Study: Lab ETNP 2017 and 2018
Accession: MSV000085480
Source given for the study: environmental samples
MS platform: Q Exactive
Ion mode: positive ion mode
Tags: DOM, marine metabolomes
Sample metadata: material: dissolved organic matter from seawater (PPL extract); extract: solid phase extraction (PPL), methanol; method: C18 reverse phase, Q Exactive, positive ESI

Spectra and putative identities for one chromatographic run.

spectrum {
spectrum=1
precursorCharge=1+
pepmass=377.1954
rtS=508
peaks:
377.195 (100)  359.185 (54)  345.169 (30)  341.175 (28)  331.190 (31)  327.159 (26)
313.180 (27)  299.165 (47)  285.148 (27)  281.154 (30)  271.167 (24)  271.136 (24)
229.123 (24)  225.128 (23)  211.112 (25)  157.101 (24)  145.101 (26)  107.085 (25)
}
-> Composition C21H29O6+; not identified further. Estimated probability 1.00.
Peak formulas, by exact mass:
  377.195 = precursor
  359.185 = C21H27O5+ (H2O lost)
  345.169 = C20H25O5+ (CH4O lost)
  341.175 = C21H25O4+ (2 H2O lost)
  331.190 = C20H27O4+ (CH2O2 lost)
  327.159 = C20H23O4+ (CH6O2 lost)
  313.180 = C20H25O3+ (CH2O2 + H2O lost)
  299.165 = C19H23O3+ (C2H6O3 lost)
  285.148 = C18H21O3+ (C3H8O3 lost)
  281.154 = C19H21O2+ (C2H8O4 lost)
  229.123 = C15H17O2+
  211.112 = C15H15O+
  157.101 = C12H13+
  145.101 = C11H13+
  107.085 = C8H11+

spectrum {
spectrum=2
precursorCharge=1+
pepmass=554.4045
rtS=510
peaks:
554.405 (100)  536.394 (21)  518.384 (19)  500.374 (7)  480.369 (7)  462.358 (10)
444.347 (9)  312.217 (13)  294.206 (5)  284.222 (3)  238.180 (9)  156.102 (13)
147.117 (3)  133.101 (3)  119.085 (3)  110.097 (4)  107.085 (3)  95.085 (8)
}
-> Likely formula C31H55NO7 ([M+H]+, ion C31H56NO7+). Estimated probability 0.89.
Peak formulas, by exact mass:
  554.405 = precursor
  536.394 = C31H54NO6+ (H2O lost)
  518.384 = C31H52NO5+ (2 H2O lost)
  500.374 = C31H50NO4+ (3 H2O lost)
  480.369 = C28H50NO5+ (C3H6O2 lost)
  462.358 = C28H48NO4+ (C3H8O3 lost)
  444.347 = C28H46NO3+
  312.217 = C17H30NO4+
  294.206 = C17H28NO3+
  284.222 = C16H30NO3+
  238.180 = C14H24NO2+
  156.102 = C8H14NO2+
  147.117 = C11H15+
  133.101 = C10H13+
  119.085 = C9H11+
  110.097 = C7H12N+
  107.085 = C8H11+
  95.085 = C7H11+

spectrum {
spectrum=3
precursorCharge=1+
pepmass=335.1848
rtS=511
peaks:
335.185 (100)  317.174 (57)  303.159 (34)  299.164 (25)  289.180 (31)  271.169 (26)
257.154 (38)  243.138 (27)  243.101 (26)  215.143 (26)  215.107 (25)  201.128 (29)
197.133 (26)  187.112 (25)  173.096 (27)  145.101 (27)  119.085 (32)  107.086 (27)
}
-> Composition C19H27O5+; not identified further. Estimated probability 1.00.
Peak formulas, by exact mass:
  335.185 = precursor
  317.174 = C19H25O4+ (H2O lost)
  303.159 = C18H23O4+ (CH4O lost)
  299.164 = C19H23O3+ (2 H2O lost)
  289.180 = C18H25O3+ (CH2O2 lost)
  271.169 = C18H23O2+ (CH2O2 + H2O lost)
  257.154 = C17H21O2+ (C2H6O3 lost)
  243.138 = C16H19O2+ (C3H8O3 lost)
  215.143 = C15H19O+
  215.107 = C14H15O2+
  201.128 = C14H17O+
  197.133 = C15H17+
  187.112 = C13H15O+
  173.096 = C12H13O+
  145.101 = C11H13+
  119.085 = C9H11+
  107.086 = C8H11+

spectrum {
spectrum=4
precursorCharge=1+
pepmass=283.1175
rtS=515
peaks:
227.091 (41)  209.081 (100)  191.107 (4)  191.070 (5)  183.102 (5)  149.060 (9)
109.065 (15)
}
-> Likely formula C14H18O6 ([M+H]+, ion C14H19O6+). Estimated probability 0.98.
Peak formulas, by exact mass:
  227.091 = C11H15O5+ (C3H4O lost)
  209.081 = C11H13O4+ (C3H6O2 lost)
  191.107 = C12H15O2+ (C2H4O4 lost)
  191.070 = C11H11O3+ (C3H8O3 lost)
  183.102 = C10H15O3+
  149.060 = C9H9O2+
  109.065 = C7H9O+

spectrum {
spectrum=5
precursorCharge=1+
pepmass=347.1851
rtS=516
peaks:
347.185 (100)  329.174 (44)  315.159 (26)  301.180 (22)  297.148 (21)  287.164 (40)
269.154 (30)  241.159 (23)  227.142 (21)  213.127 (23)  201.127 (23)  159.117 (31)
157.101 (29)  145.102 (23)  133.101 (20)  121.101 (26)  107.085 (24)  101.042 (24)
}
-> Composition C20H27O5+; not identified further. Estimated probability 1.00.
Peak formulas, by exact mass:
  347.185 = precursor
  329.174 = C20H25O4+ (H2O lost)
  315.159 = C19H23O4+ (CH4O lost)
  301.180 = C19H25O3+ (CH2O2 lost)
  297.148 = C19H21O3+ (CH6O2 lost)
  287.164 = C18H23O3+ (C2H4O2 lost)
  269.154 = C18H21O2+ (C2H6O3 lost)
  241.159 = C17H21O+
  213.127 = C15H17O+
  201.127 = C14H17O+
  159.117 = C12H15+
  157.101 = C12H13+
  145.102 = C11H13+
  133.101 = C10H13+
  121.101 = C9H13+
  107.085 = C8H11+

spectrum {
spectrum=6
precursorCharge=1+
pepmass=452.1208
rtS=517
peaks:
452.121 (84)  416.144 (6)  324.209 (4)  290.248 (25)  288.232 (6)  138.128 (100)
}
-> Unassigned.

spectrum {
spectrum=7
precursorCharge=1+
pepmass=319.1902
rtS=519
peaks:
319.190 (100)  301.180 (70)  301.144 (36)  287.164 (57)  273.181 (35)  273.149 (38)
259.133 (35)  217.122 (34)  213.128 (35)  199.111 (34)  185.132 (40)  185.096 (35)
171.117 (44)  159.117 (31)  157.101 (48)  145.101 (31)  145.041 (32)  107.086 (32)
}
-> Composition C19H27O4+; not identified further. Estimated probability 1.00.
Peak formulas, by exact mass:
  319.190 = precursor
  301.180 = C19H25O3+ (H2O lost)
  287.164 = C18H23O3+ (CH4O lost)
  273.149 = C17H21O3+ (C2H6O lost)
  259.133 = C16H19O3+ (C3H8O lost)
  217.122 = C14H17O2+
  213.128 = C15H17O+
  199.111 = C14H15O+
  185.132 = C14H17+
  185.096 = C13H13O+
  171.117 = C13H15+
  159.117 = C12H15+
  157.101 = C12H13+
  145.101 = C11H13+
  107.086 = C8H11+

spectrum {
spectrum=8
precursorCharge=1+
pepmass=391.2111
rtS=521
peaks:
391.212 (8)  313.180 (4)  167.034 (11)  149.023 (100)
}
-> Composition C22H31O6+; not identified further. Estimated probability 1.00.
Peak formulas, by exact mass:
  391.212 = precursor
  313.180 = C20H25O3+ (C2H6O3 lost)
  167.034 = C8H7O4+
  149.023 = C8H5O3+

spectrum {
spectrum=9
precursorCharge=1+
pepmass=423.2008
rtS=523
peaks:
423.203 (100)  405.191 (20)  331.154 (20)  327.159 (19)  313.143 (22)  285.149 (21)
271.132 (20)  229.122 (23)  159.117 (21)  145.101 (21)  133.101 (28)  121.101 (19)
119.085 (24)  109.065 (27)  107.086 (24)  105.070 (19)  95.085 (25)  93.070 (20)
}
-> Likely formula C22H30O8 ([M+H]+, ion C22H31O8+). Estimated probability 0.88.
Peak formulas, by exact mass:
  423.203 = precursor
  405.191 = C22H29O7+ (H2O lost)
  331.154 = C19H23O5+ (C3H8O3 lost)
  327.159 = C20H23O4+ (C2H8O4 lost)
  313.143 = C19H21O4+
  285.149 = C18H21O3+
  271.132 = C17H19O3+
  229.122 = C15H17O2+
  159.117 = C12H15+
  145.101 = C11H13+
  133.101 = C10H13+
  121.101 = C9H13+
  119.085 = C9H11+
  109.065 = C7H9O+
  107.086 = C8H11+
  105.070 = C8H9+
  95.085 = C7H11+
  93.070 = C7H9+

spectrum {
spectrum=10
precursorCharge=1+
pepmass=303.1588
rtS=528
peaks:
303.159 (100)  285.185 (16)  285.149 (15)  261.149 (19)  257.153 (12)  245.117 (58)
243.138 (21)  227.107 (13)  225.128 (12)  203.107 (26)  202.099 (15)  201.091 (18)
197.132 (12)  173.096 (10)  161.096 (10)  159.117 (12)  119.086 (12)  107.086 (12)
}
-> Composition C18H23O4+; not identified further. Estimated probability 1.00.
Peak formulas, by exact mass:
  303.159 = precursor
  285.149 = C18H21O3+ (H2O lost)
  261.149 = C16H21O3+ (C2H2O lost)
  257.153 = C17H21O2+ (CH2O2 lost)
  245.117 = C15H17O3+ (C3H6O lost)
  243.138 = C16H19O2+ (C2H4O2 lost)
  227.107 = C15H15O2+ (C3H8O2 lost)
  225.128 = C16H17O+ (C2H6O3 lost)
  203.107 = C13H15O2+
  202.099 = C13H14O2+•
  201.091 = C13H13O2+
  197.132 = C15H17+
  173.096 = C12H13O+
  161.096 = C11H13O+
  159.117 = C12H15+
  119.086 = C9H11+
  107.086 = C8H11+

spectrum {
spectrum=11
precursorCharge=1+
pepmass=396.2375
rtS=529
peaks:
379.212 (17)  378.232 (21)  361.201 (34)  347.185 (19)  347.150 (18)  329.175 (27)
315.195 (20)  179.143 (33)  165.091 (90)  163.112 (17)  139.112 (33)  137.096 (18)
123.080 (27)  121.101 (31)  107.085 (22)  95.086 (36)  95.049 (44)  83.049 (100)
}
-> Composition C21H34NO6+; not identified further. Estimated probability 1.00.
Peak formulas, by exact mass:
  379.212 = C21H31O6+ (NH3 lost)
  361.201 = C21H29O5+ (H2O + NH3 lost)
  347.185 = C20H27O5+ (CH7NO lost)
  329.175 = C20H25O4+ (CH9NO2 lost)
  315.195 = C20H27O3+ (CH7NO3 lost)
  179.143 = C12H19O+
  165.091 = C10H13O2+
  163.112 = C11H15O+
  139.112 = C9H15O+
  137.096 = C9H13O+
  123.080 = C8H11O+
  121.101 = C9H13+
  107.085 = C8H11+
  95.086 = C7H11+
  95.049 = C6H7O+
  83.049 = C5H7O+

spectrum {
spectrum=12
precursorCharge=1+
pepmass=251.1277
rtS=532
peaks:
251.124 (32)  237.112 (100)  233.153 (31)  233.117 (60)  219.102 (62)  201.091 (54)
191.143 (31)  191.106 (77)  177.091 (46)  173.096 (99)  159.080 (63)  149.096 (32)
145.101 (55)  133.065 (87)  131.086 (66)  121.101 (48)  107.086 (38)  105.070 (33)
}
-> Composition C14H19O4+; not identified further. Estimated probability 1.00.
Peak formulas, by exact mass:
  237.112 = C13H17O4+ (CH2 lost)
  233.117 = C14H17O3+ (H2O lost)
  219.102 = C13H15O3+ (CH4O lost)
  201.091 = C13H13O2+ (CH6O2 lost)
  191.106 = C12H15O2+ (C2H4O2 lost)
  177.091 = C11H13O2+ (C3H6O2 lost)
  173.096 = C12H13O+ (C2H6O3 lost)
  159.080 = C11H11O+ (C3H8O3 lost)
  149.096 = C10H13O+
  145.101 = C11H13+
  133.065 = C9H9O+
  131.086 = C10H11+
  121.101 = C9H13+
  107.086 = C8H11+
  105.070 = C8H9+
Structure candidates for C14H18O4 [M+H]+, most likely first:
  C=C(C)C1CC2OC(=O)C3(C(=O)OC)C(C1)C23C 6%
  COC(=O)C1=CC2CC(C)(C)CC23C(=O)OCC13 4%
  something else 90%

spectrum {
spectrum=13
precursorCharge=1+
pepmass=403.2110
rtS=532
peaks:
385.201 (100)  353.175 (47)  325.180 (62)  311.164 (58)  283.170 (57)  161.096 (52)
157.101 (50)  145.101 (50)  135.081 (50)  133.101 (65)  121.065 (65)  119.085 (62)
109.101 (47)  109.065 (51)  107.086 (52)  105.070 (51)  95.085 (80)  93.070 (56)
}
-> Not annotated.

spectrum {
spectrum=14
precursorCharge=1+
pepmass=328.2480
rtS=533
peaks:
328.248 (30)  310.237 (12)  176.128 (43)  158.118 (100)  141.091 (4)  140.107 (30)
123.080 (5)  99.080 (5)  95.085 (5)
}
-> [M+H]+ of C18H33NO4; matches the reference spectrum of CC(C)CC1NC(=O)CCCCCCCC(C)OC(=O)CC1O.
Peak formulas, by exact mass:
  328.248 = precursor
  310.237 = C18H32NO3+ (H2O lost)
  176.128 = C8H18NO3+
  158.118 = C8H16NO2+
  140.107 = C8H14NO+
  123.080 = C8H11O+

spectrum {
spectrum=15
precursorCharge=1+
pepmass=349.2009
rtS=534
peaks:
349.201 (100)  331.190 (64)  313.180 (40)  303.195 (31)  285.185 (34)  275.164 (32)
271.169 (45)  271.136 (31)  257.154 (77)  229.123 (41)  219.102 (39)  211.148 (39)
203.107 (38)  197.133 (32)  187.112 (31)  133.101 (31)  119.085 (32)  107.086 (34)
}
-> Likely formula C20H28O5 ([M+H]+, ion C20H29O5+). Estimated probability 0.85.
Peak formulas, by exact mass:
  349.201 = precursor
  331.190 = C20H27O4+ (H2O lost)
  313.180 = C20H25O3+ (2 H2O lost)
  303.195 = C19H27O3+ (CH2O2 lost)
  285.185 = C19H25O2+ (CH2O2 + H2O lost)
  275.164 = C17H23O3+ (C3H6O2 lost)
  271.169 = C18H23O2+ (C2H6O3 lost)
  257.154 = C17H21O2+ (C3H8O3 lost)
  229.123 = C15H17O2+
  219.102 = C13H15O3+
  211.148 = C16H19+
  203.107 = C13H15O2+
  197.133 = C15H17+
  187.112 = C13H15O+
  133.101 = C10H13+
  119.085 = C9H11+
  107.086 = C8H11+

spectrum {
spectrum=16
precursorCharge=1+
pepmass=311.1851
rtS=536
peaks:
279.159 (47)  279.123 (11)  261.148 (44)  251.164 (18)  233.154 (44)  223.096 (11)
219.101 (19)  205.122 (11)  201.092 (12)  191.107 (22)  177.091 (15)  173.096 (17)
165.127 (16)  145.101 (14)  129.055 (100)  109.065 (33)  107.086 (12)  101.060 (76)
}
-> Composition C17H27O5+; not identified further. Estimated probability 0.91.
Peak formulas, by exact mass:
  279.159 = C16H23O4+ (CH4O lost)
  261.148 = C16H21O3+ (CH6O2 lost)
  251.164 = C15H23O3+ (C2H4O2 lost)
  233.154 = C15H21O2+ (C2H6O3 lost)
  223.096 = C12H15O4+ (C5H12O lost)
  205.122 = C13H17O2+
  191.107 = C12H15O2+
  177.091 = C11H13O2+
  165.127 = C11H17O+
  145.101 = C11H13+
  129.055 = C6H9O3+
  109.065 = C7H9O+
  107.086 = C8H11+
  101.060 = C5H9O2+

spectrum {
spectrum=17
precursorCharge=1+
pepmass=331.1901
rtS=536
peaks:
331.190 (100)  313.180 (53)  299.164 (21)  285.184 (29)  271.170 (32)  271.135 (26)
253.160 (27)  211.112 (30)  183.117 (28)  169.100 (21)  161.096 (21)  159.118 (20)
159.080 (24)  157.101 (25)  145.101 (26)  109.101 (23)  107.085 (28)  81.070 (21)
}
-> Composition C20H27O4+; not identified further. Estimated probability 0.99.
Peak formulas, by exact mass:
  331.190 = precursor
  313.180 = C20H25O3+ (H2O lost)
  299.164 = C19H23O3+ (CH4O lost)
  271.170 = C18H23O2+ (C2H4O2 lost)
  211.112 = C15H15O+
  183.117 = C14H15+
  169.100 = C13H13+
  161.096 = C11H13O+
  159.118 = C12H15+
  159.080 = C11H11O+
  157.101 = C12H13+
  145.101 = C11H13+
  109.101 = C8H13+
  107.085 = C8H11+
  81.070 = C6H9+

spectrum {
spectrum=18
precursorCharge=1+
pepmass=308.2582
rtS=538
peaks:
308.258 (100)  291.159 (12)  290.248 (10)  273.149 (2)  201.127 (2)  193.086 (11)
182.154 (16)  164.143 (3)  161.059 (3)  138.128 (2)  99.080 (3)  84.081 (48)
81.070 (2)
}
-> Composition C19H34NO2+; not identified further. Estimated probability 1.00.
Peak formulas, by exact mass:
  308.258 = precursor
  290.248 = C19H32NO+ (H2O lost)
  182.154 = C11H20NO+
  164.143 = C11H18N+
  138.128 = C9H16N+
  99.080 = C6H11O+
  84.081 = C5H10N+
  81.070 = C6H9+

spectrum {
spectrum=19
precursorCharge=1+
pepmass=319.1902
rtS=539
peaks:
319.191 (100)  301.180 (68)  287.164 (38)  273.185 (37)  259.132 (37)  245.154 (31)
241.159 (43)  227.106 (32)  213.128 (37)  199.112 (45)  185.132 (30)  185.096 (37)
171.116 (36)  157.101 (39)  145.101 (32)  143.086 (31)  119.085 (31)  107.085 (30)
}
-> Composition C19H27O4+; not identified further. Estimated probability 1.00.
Peak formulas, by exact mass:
  319.191 = precursor
  301.180 = C19H25O3+ (H2O lost)
  287.164 = C18H23O3+ (CH4O lost)
  273.185 = C18H25O2+ (CH2O2 lost)
  245.154 = C16H21O2+ (C3H6O2 lost)
  241.159 = C17H21O+ (C2H6O3 lost)
  213.128 = C15H17O+
  199.112 = C14H15O+
  185.132 = C14H17+
  185.096 = C13H13O+
  171.116 = C13H15+
  157.101 = C12H13+
  145.101 = C11H13+
  143.086 = C11H11+
  119.085 = C9H11+
  107.085 = C8H11+

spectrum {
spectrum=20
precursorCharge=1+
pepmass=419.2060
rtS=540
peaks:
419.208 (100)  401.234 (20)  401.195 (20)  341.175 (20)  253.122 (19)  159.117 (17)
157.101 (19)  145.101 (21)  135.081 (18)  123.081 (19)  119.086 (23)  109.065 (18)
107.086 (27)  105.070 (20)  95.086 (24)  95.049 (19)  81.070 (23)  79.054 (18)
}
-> Likely formula C23H30O7 ([M+H]+, ion C23H31O7+). Estimated probability 0.79.
Peak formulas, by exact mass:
  419.208 = precursor
  401.195 = C23H29O6+ (H2O lost)
  341.175 = C21H25O4+ (C2H6O3 lost)
  253.122 = C17H17O2+
  159.117 = C12H15+
  157.101 = C12H13+
  145.101 = C11H13+
  135.081 = C9H11O+
  123.081 = C8H11O+
  119.086 = C9H11+
  109.065 = C7H9O+
  107.086 = C8H11+
  105.070 = C8H9+
  95.086 = C7H11+
  95.049 = C6H7O+
  81.070 = C6H9+
  79.054 = C6H7+
